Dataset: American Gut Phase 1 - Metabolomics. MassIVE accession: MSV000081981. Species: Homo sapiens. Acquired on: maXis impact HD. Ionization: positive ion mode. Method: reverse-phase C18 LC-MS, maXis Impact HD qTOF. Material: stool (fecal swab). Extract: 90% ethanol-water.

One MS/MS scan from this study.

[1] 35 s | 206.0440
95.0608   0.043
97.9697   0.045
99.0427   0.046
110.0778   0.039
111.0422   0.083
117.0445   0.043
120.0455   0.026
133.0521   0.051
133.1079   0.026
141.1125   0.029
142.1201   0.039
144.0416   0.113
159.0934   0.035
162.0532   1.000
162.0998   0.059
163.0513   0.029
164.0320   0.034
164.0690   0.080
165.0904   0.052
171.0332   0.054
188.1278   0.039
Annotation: Composition C10H8NO4+; not identified further. May be an in-source fragment.
Peak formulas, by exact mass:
162.0532: C9H8NO2+
